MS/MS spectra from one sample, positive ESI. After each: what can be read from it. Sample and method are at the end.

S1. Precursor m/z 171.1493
55.055	9 C4H7+ loss of C5H12N2O
63.033	3
72.045	92 C3H6NO+ loss of C6H13N
83.086	28 C6H11+ loss of C3H8N2O
89.071	96 C3H9N2O+ loss of C6H10
109.943	3
125.060	3
125.096	3
171.149	100 C9H19N2O+ precursor
-> C9H19N2O+; most likely C9H18N2O as [M+H]+. No structure assigned. Observed at 9.7 min.
Possible structures for C9H18N2O [M+H]+ (probability): 3-Cyclohexyl-1,1-dimethylurea, CN(C)C(=O)NC1CCCCC1 (0.14) | not listed (0.86)

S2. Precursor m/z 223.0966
93.071	4 C7H9+ loss of C5H6O4
105.070	3 C8H9+ loss of C4H6O4
107.086	6 C8H11+ loss of C4H4O4
121.065	4 C8H9O+ loss of C4H6O3
121.102	15 C9H13+ loss of C3H2O4
123.080	9 C8H11O+ loss of C4H4O3
131.086	12 C10H11+ loss of C2H4O4
133.101	5 C10H13+ loss of C2H2O4
135.080	3 C9H11O+ loss of C3H4O3
149.060	5 C9H9O2+ loss of C3H6O2
149.096	100 C10H13O+ loss of C2H2O3
159.080	8 C11H11O+ loss of CH2O2 + H2O
167.107	7 C10H15O2+ loss of C2O2
177.091	40 C11H13O2+ loss of CH2O2
195.101	16 C11H15O3+ loss of CO
205.086	6 C12H13O3+ loss of H2O
207.033	3
223.096	9 C12H15O4+ precursor
-> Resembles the [M+H]+ spectrum of Cantharidin (CC12C(=O)OC(=O)C1(C)C1CCC2O1, m/z 197.0808); the precursor differs by +C2H2. Likely C12H14O4, observed as [M+H]+. Reads as C2H2 more (two carbons and a double bond). The link is tentative. Observed at 9.7 min.

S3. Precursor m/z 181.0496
68.998	5 C3HO2+ loss of C6H8O2
79.055	37 C6H7+ loss of C3H2O4
81.070	22 C6H9+ loss of C3O4
89.039	6 C7H5+ loss of C2H4O4
91.055	100 C7H7+ loss of C2H2O4
93.070	8 C7H9+ loss of C2O4
95.050	19 C6H7O+ loss of C3H2O3
97.065	15
107.050	37 C7H7O+ loss of C2H2O3
109.065	6 C7H9O+ loss of C2O3
111.968	4
116.972	19
117.034	10 C8H5O+ loss of CH2O2 + H2O
119.049	24
125.060	13 C7H9O2+ loss of C2O2
135.044	58 C8H7O2+ loss of CH2O2
137.060	7 C8H9O2+ loss of CO2
139.988	5
145.028	62
153.055	10 C8H9O3+ loss of CO
163.039	27 C9H7O3+ loss of H2O
181.049	53 C9H9O4+ precursor
-> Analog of Cantharidin (CC12C(=O)OC(=O)C1(C)C1CCC2O1); mass difference -16.0313, -CH4. Formula C9H8O4, [M+H]+. Treat the relationship as a lead only. Observed at 9.7 min.

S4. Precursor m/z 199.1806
55.055	3
69.070	4
72.045	7 C3H6NO+ loss of C8H17N
74.097	100 C4H12N+ loss of C7H11NO
79.055	5 C6H7+ loss of C5H16N2O
81.070	5 C6H9+ loss of C5H14N2O
83.086	9 C6H11+ loss of C5H12N2O
100.076	28 C5H10NO+ loss of C6H13N
107.050	5 C7H7O+ loss of C4H16N2
125.060	6
128.950	10
130.041	3
135.044	3
135.945	4
145.027	3
146.961	6
153.055	5
181.049	5
191.177	3
199.181	26 C11H23N2O+ precursor
-> C11H23N2O+; most likely C11H22N2O as [M+H]+. No structure assigned. Class: Organic carbonic acids and derivatives. Observed at 9.8 min.
Possible structures for C11H22N2O [M+H]+ (probability): 3-cyclohexyl-1,1-diethylurea, CCN(CC)C(=O)NC1CCCCC1 (0.20) | not listed (0.80)

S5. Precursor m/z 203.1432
69.071	16 C5H9+ loss of C9H10O
81.070	14 C6H9+ loss of C8H10O
95.049	7 C6H7O+ loss of C8H12
95.086	8 C7H11+ loss of C7H8O
105.070	8 C8H9+ loss of C6H10O
107.086	12 C8H11+ loss of C6H8O
109.065	14 C7H9O+ loss of C7H10
119.086	19 C9H11+ loss of C5H8O
129.070	6 C10H9+ loss of C4H10O
131.086	7 C10H11+ loss of C4H8O
133.101	11 C10H13+ loss of C4H6O
143.085	11 C11H11+ loss of C3H8O
145.101	9 C11H13+ loss of C3H6O
147.080	8 C10H11O+ loss of C4H8
147.117	5 C11H15+ loss of C3H4O
157.101	18 C12H13+ loss of C2H6O
159.117	16 C12H15+ loss of C2H4O
161.096	7 C11H13O+ loss of C3H6
170.108	6
175.075	6
185.132	14 C14H17+ loss of H2O
203.143	100 C14H19O+ precursor
-> The ion is C14H19O+. Observed at 9.8 min.

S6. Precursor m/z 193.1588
55.055	11 C4H7+ loss of C9H14O
57.070	9 C4H9+ loss of C9H12O
59.050	23 C3H7O+ loss of C10H14
67.055	14 C5H7+ loss of C8H14O
69.070	18 C5H9+ loss of C8H12O
81.070	34 C6H9+ loss of C7H12O
83.086	48 C6H11+ loss of C7H10O
85.065	12 C5H9O+ loss of C8H12
93.071	22 C7H9+ loss of C6H12O
95.049	12 C6H7O+ loss of C7H14
95.086	66 C7H11+ loss of C6H10O
105.070	10 C8H9+ loss of C5H12O
107.086	48 C8H11+ loss of C5H10O
109.102	38 C8H13+ loss of C5H8O
119.086	34 C9H11+ loss of C4H10O
123.081	14 C8H11O+ loss of C5H10
123.117	7 C9H15+ loss of C4H6O
133.101	35 C10H13+ loss of C3H8O
135.117	100 C10H15+ loss of C3H6O
137.096	38 C9H13O+ loss of C4H8
175.149	30 C13H19+ loss of H2O
193.158	54 C13H21O+ precursor
-> C13H21O+; most likely C13H20O as [M+H]+. No structure assigned. Observed at 9.8 min.
Possible structures for C13H20O [M+H]+ (probability): beta-ionone, CC(=O)C=CC1=C(C)CCCC1(C)C (0.29) | 2-methyl-3-(2,6,6-trimethylcyclohex-2-en-1-yl)prop-2-enal, CC(C=O)=CC1C(C)=CCCC1(C)C (0.04) | 3a,6-dimethyl-6a-propan-2-yl-3,4-dihydro-1H-pentalen-2-one, CC1=CCC2(C)CC(=O)CC12C(C)C (0.04) | CC(C)=C1CCC2(C)CC(=O)CC12C (0.03) | not listed (0.60)

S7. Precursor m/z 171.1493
55.055	7 C4H7+ loss of C5H12N2O
72.045	86 C3H6NO+ loss of C6H13N
83.086	20 C6H11+ loss of C3H8N2O
89.071	94 C3H9N2O+ loss of C6H10
171.149	100 C9H19N2O+ precursor
-> C9H19N2O+; most likely C9H18N2O as [M+H]+. No structure assigned. Observed at 9.8 min.
Possible structures for C9H18N2O [M+H]+ (probability): 3-Cyclohexyl-1,1-dimethylurea, CN(C)C(=O)NC1CCCCC1 (0.14) | not listed (0.86)

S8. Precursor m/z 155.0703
67.055	4 C5H7+ loss of C3H4O3
72.938	33
79.055	5 C6H7+ loss of C2H4O3
81.070	82 C6H9+ loss of C2H2O3
85.065	15 C5H9O+ loss of C3H2O2
90.948	11
93.070	11 C7H9+ loss of CH2O3
95.050	10 C6H7O+ loss of C2H4O2
98.985	10
109.065	100 C7H9O+ loss of CH2O2
113.964	38
127.075	4
131.974	27
137.060	20 C8H9O2+ loss of H2O
155.070	10 C8H11O3+ precursor
-> The ion is C8H11O3+. Observed at 9.8 min.

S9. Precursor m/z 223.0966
93.071	4 C7H9+ loss of C5H6O4
107.086	7 C8H11+ loss of C4H4O4
121.065	6 C8H9O+ loss of C4H6O3
121.102	17 C9H13+ loss of C3H2O4
123.081	10 C8H11O+ loss of C4H4O3
123.116	4
131.086	11 C10H11+ loss of C2H4O4
133.102	6 C10H13+ loss of C2H2O4
135.080	4 C9H11O+ loss of C3H4O3
149.060	4 C9H9O2+ loss of C3H6O2
149.096	100 C10H13O+ loss of C2H2O3
159.081	9 C11H11O+ loss of CH2O2 + H2O
167.107	5 C10H15O2+ loss of C2O2
177.091	43 C11H13O2+ loss of CH2O2
195.101	21 C11H15O3+ loss of CO
205.086	5 C12H13O3+ loss of H2O
219.907	13
223.097	10 C12H15O4+ precursor
-> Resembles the [M+H]+ spectrum of Cantharidin (CC12C(=O)OC(=O)C1(C)C1CCC2O1, m/z 197.0808); the precursor differs by +C2H2. That gives C12H14O4 ([M+H]+). Suggests C2H2 more (two carbons and a double bond). The formula is firmer than the structure. Observed at 9.8 min.

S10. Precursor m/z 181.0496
68.998	4 C3HO2+ loss of C6H8O2
79.055	33 C6H7+ loss of C3H2O4
81.070	18 C6H9+ loss of C3O4
89.039	5 C7H5+ loss of C2H4O4
91.055	100 C7H7+ loss of C2H2O4
93.070	7 C7H9+ loss of C2O4
95.050	24 C6H7O+ loss of C3H2O3
97.065	13
107.049	39 C7H7O+ loss of C2H2O3
109.065	8 C7H9O+ loss of C2O3
111.968	4
116.972	19
117.034	11 C8H5O+ loss of CH2O2 + H2O
119.049	24
125.060	13 C7H9O2+ loss of C2O2
135.044	61 C8H7O2+ loss of CH2O2
137.060	4 C8H9O2+ loss of CO2
139.988	5
145.028	62
153.054	9 C8H9O3+ loss of CO
163.039	28 C9H7O3+ loss of H2O
181.049	54 C9H9O4+ precursor
-> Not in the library, but it fragments like Cantharidin (CC12C(=O)OC(=O)C1(C)C1CCC2O1) offset by -16.0313 = -CH4. That gives C9H8O4 ([M+H]+). The formula is firmer than the structure. Observed at 9.8 min.

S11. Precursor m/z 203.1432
69.071	20 C5H9+ loss of C9H10O
81.070	10 C6H9+ loss of C8H10O
95.050	10 C6H7O+ loss of C8H12
95.086	8 C7H11+ loss of C7H8O
97.065	8 C6H9O+ loss of C8H10
105.070	10 C8H9+ loss of C6H10O
107.086	7 C8H11+ loss of C6H8O
119.086	21 C9H11+ loss of C5H8O
131.086	11 C10H11+ loss of C4H8O
133.065	9 C9H9O+ loss of C5H10
133.102	7 C10H13+ loss of C4H6O
143.085	14 C11H11+ loss of C3H8O
145.101	13
147.081	9 C10H11O+ loss of C4H8
147.117	8 C11H15+ loss of C3H4O
157.101	18 C12H13+ loss of C2H6O
159.117	18 C12H15+ loss of C2H4O
161.096	9 C11H13O+ loss of C3H6
170.110	9 C13H14+•
175.076	10
185.133	23 C14H17+ loss of H2O
203.143	100 C14H19O+ precursor
-> The ion is C14H19O+. Observed at 9.8 min.

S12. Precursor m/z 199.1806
55.055	5 C4H7+ loss of C7H16N2O
72.045	9 C3H6NO+ loss of C8H17N
74.097	100 C4H12N+ loss of C7H11NO
81.070	4 C6H9+ loss of C5H14N2O
83.086	8 C6H11+ loss of C5H12N2O
97.065	4
100.076	30 C5H10NO+ loss of C6H13N
107.049	6 C7H7O+ loss of C4H16N2
128.951	6
146.960	4
153.054	5
181.049	12
199.180	26 C11H23N2O+ precursor
-> C11H23N2O+; most likely C11H22N2O as [M+H]+. No structure assigned. Class: Organic carbonic acids and derivatives. Observed at 9.8 min.
Possible structures for C11H22N2O [M+H]+ (probability): 3-cyclohexyl-1,1-diethylurea, CCN(CC)C(=O)NC1CCCCC1 (0.20) | not listed (0.80)

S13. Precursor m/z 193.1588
55.055	14 C4H7+ loss of C9H14O
57.070	15 C4H9+ loss of C9H12O
59.050	16 C3H7O+ loss of C10H14
67.055	11 C5H7+ loss of C8H14O
69.070	21 C5H9+ loss of C8H12O
81.071	35 C6H9+ loss of C7H12O
83.086	33 C6H11+ loss of C7H10O
93.070	37 C7H9+ loss of C6H12O
95.086	68 C7H11+ loss of C6H10O
105.070	17 C8H9+ loss of C5H12O
107.086	52 C8H11+ loss of C5H10O
109.065	12 C7H9O+ loss of C6H12
109.102	53 C8H13+ loss of C5H8O
119.085	38 C9H11+ loss of C4H10O
123.080	19 C8H11O+ loss of C5H10
123.117	12 C9H15+ loss of C4H6O
133.102	32 C10H13+ loss of C3H8O
135.117	68 C10H15+ loss of C3H6O
137.096	84 C9H13O+ loss of C4H8
151.112	10 C10H15O+ loss of C3H6
175.149	40 C13H19+ loss of H2O
193.159	100 C13H21O+ precursor
-> C13H21O+; most likely C13H20O as [M+H]+. No structure assigned. Observed at 9.9 min.
Possible structures for C13H20O [M+H]+ (probability): beta-ionone, CC(=O)C=CC1=C(C)CCCC1(C)C (0.29) | 2-methyl-3-(2,6,6-trimethylcyclohex-2-en-1-yl)prop-2-enal, CC(C=O)=CC1C(C)=CCCC1(C)C (0.04) | 3a,6-dimethyl-6a-propan-2-yl-3,4-dihydro-1H-pentalen-2-one, CC1=CCC2(C)CC(=O)CC12C(C)C (0.04) | CC(C)=C1CCC2(C)CC(=O)CC12C (0.03) | not listed (0.60)

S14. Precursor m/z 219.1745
81.070	4 C6H9+ loss of C9H14O
82.945	21
90.977	8
119.086	4 C9H11+ loss of C6H12O
131.086	3 C10H11+ loss of C5H12O
175.149	3 C13H19+ loss of C2H4O
203.143	26 C14H19O+ loss of CH4
219.174	100 C15H23O+ precursor
-> The ion is C15H23O+. Observed at 9.9 min.
Possible structures for C15H22O [M+H]+ (probability): 3,5-Di-tert-butylbenzaldehyde, CC(C)(C)c1cc(C=O)cc(C(C)(C)C)c1 (0.18) | not listed (0.82)

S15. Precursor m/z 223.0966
81.070	3
93.070	5 C7H9+ loss of C5H6O4
107.086	5 C8H11+ loss of C4H4O4
121.064	3
121.101	15 C9H13+ loss of C3H2O4
123.081	7 C8H11O+ loss of C4H4O3
131.086	8 C10H11+ loss of C2H4O4
133.102	5 C10H13+ loss of C2H2O4
135.081	5 C9H11O+ loss of C3H4O3
149.060	3
149.096	100 C10H13O+ loss of C2H2O3
159.081	7 C11H11O+ loss of CH2O2 + H2O
167.107	4
177.091	36 C11H13O2+ loss of CH2O2
195.102	21 C11H15O3+ loss of CO
205.064	3
205.085	5 C12H13O3+ loss of H2O
223.096	7 C12H15O4+ precursor
-> C12H15O4+; most likely C12H14O4 as [M+H]+. No structure assigned. Observed at 9.9 min.

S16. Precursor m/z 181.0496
67.055	3 C5H7+ loss of C4H2O4
79.055	30 C6H7+ loss of C3H2O4
81.070	18 C6H9+ loss of C3O4
89.039	6 C7H5+ loss of C2H4O4
91.055	100 C7H7+ loss of C2H2O4
93.070	5 C7H9+ loss of C2O4
95.050	20 C6H7O+ loss of C3H2O3
97.065	10
107.050	31 C7H7O+ loss of C2H2O3
109.065	7 C7H9O+ loss of C2O3
111.968	3
116.972	13
117.034	8 C8H5O+ loss of CH2O2 + H2O
119.049	19
125.060	10 C7H9O2+ loss of C2O2
135.044	51 C8H7O2+ loss of CH2O2
137.060	7 C8H9O2+ loss of CO2
139.988	6
145.029	58
153.055	8 C8H9O3+ loss of CO
163.039	30 C9H7O3+ loss of H2O
181.049	50 C9H9O4+ precursor
-> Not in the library, but it fragments like Cantharidin (CC12C(=O)OC(=O)C1(C)C1CCC2O1) offset by -16.0313 = -CH4. Ion C9H9O4+, neutral C9H8O4. Treat the relationship as a lead only. Observed at 9.9 min.

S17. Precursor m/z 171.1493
55.055	11 C4H7+ loss of C5H12N2O
72.045	83 C3H6NO+ loss of C6H13N
83.086	26 C6H11+ loss of C3H8N2O
89.071	100 C3H9N2O+ loss of C6H10
122.120	4
125.060	6
162.003	4
171.149	97 C9H19N2O+ precursor
-> C9H19N2O+; most likely C9H18N2O as [M+H]+. No structure assigned. Observed at 10.0 min.
Possible structures for C9H18N2O [M+H]+ (probability): 3-Cyclohexyl-1,1-dimethylurea, CN(C)C(=O)NC1CCCCC1 (0.14) | not listed (0.86)

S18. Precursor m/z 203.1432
69.070	10 C5H9+ loss of C9H10O
93.070	6 C7H9+ loss of C7H10O
94.858	5
95.050	14 C6H7O+ loss of C8H12
95.086	7 C7H11+ loss of C7H8O
107.086	6 C8H11+ loss of C6H8O
119.085	20 C9H11+ loss of C5H8O
131.086	6 C10H11+ loss of C4H8O
133.101	10 C10H13+ loss of C4H6O
143.086	12 C11H11+ loss of C3H8O
147.080	13 C10H11O+ loss of C4H8
157.101	19 C12H13+ loss of C2H6O
159.117	14 C12H15+ loss of C2H4O
161.095	7
170.110	8 C13H14+•
175.076	11
175.148	6 C13H19+ loss of CO
185.132	23 C14H17+ loss of H2O
203.143	100 C14H19O+ precursor
-> The ion is C14H19O+. Observed at 10.0 min.

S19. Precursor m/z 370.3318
57.070	9 C4H9+
60.946	4
74.097	100 C4H12N+
96.943	4
218.781	11
218.806	15
242.789	5
-> The ion is C22H44NO3+. Observed at 10.0 min.

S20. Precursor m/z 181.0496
67.055	5 C5H7+ loss of C4H2O4
79.055	35 C6H7+ loss of C3H2O4
81.070	19 C6H9+ loss of C3O4
89.039	4 C7H5+ loss of C2H4O4
91.055	100 C7H7+ loss of C2H2O4
93.070	6 C7H9+ loss of C2O4
95.050	19 C6H7O+ loss of C3H2O3
97.065	13
107.049	38 C7H7O+ loss of C2H2O3
109.065	7 C7H9O+ loss of C2O3
111.968	5
116.972	15
117.034	12 C8H5O+ loss of CH2O2 + H2O
119.049	20
125.060	14 C7H9O2+ loss of C2O2
135.044	54 C8H7O2+ loss of CH2O2
137.060	5 C8H9O2+ loss of CO2
139.988	5
145.028	59
153.055	9 C8H9O3+ loss of CO
163.039	28 C9H7O3+ loss of H2O
181.049	51 C9H9O4+ precursor
-> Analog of Cantharidin (CC12C(=O)OC(=O)C1(C)C1CCC2O1); mass difference -16.0313, -CH4. So [M+H]+ of C9H8O4. The scaffold is a hypothesis. Observed at 10.0 min.

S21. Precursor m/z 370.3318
57.070	9 C4H9+
74.097	100 C4H12N+
204.861	5
303.322	9
303.357	6
-> The ion is C22H44NO3+. Class: Fatty Acyls. Observed at 10.1 min.

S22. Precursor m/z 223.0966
93.070	9 C7H9+ loss of C5H6O4
107.086	8 C8H11+ loss of C4H4O4
121.065	3
121.101	18 C9H13+ loss of C3H2O4
123.081	12 C8H11O+ loss of C4H4O3
131.086	8 C10H11+ loss of C2H4O4
133.101	4
135.081	8 C9H11O+ loss of C3H4O3
149.060	5 C9H9O2+ loss of C3H6O2
149.096	100 C10H13O+ loss of C2H2O3
151.112	3
159.081	6 C11H11O+ loss of CH2O2 + H2O
167.107	5 C10H15O2+ loss of C2O2
177.091	37 C11H13O2+ loss of CH2O2
195.101	20 C11H15O3+ loss of CO
205.087	6 C12H13O3+ loss of H2O
223.097	7 C12H15O4+ precursor
-> C12H15O4+; most likely C12H14O4 as [M+H]+. No structure assigned. Observed at 10.1 min.

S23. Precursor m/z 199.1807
55.055	4
72.045	6 C3H6NO+ loss of C8H17N
74.097	100 C4H12N+ loss of C7H11NO
79.055	5 C6H7+ loss of C5H16N2O
81.071	5 C6H9+ loss of C5H14N2O
83.086	9 C6H11+ loss of C5H12N2O
97.065	4
100.076	32 C5H10NO+ loss of C6H13N
107.049	3
109.065	4
128.951	4
135.044	4
153.055	4
171.116	3
181.050	15
199.181	30 C11H23N2O+ precursor
-> C11H23N2O+; most likely C11H22N2O as [M+H]+. No structure assigned. Class: Organic carbonic acids and derivatives. Observed at 10.1 min.
Possible structures for C11H22N2O [M+H]+ (probability): 3-cyclohexyl-1,1-diethylurea, CCN(CC)C(=O)NC1CCCCC1 (0.20) | not listed (0.80)

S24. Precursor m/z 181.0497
68.998	4 C3HO2+ loss of C6H8O2
79.055	37 C6H7+ loss of C3H2O4
81.070	17 C6H9+ loss of C3O4
89.039	6 C7H5+ loss of C2H4O4
91.055	100 C7H7+ loss of C2H2O4
93.070	4 C7H9+ loss of C2O4
95.050	21 C6H7O+ loss of C3H2O3
97.065	11
107.050	44 C7H7O+ loss of C2H2O3
109.065	7 C7H9O+ loss of C2O3
111.968	5
116.972	16
117.034	11 C8H5O+ loss of CH2O2 + H2O
119.049	24
125.060	12 C7H9O2+ loss of C2O2
135.044	62 C8H7O2+ loss of CH2O2
137.060	6 C8H9O2+ loss of CO2
139.988	4
145.029	63
153.055	10 C8H9O3+ loss of CO
163.039	34 C9H7O3+ loss of H2O
181.049	53 C9H9O4+ precursor
-> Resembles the [M+H]+ spectrum of Cantharidin (CC12C(=O)OC(=O)C1(C)C1CCC2O1, m/z 197.0808); the precursor differs by -CH4. Likely C9H8O4, observed as [M+H]+. The link is tentative. Observed at 10.1 min.

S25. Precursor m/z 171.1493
55.055	13 C4H7+ loss of C5H12N2O
72.045	83 C3H6NO+ loss of C6H13N
83.086	24 C6H11+ loss of C3H8N2O
89.072	92 C3H9N2O+ loss of C6H10
171.149	100 C9H19N2O+ precursor
-> C9H19N2O+; most likely C9H18N2O as [M+H]+. No structure assigned. Observed at 10.1 min.
Possible structures for C9H18N2O [M+H]+ (probability): 3-Cyclohexyl-1,1-dimethylurea, CN(C)C(=O)NC1CCCCC1 (0.14) | not listed (0.86)

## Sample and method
Mass spectrometer: Q Exactive
Study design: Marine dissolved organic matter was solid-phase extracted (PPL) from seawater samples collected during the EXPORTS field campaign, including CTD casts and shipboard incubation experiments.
Method: LC-MS/MS positive mode, Q Exactive
Run type: blank
Project: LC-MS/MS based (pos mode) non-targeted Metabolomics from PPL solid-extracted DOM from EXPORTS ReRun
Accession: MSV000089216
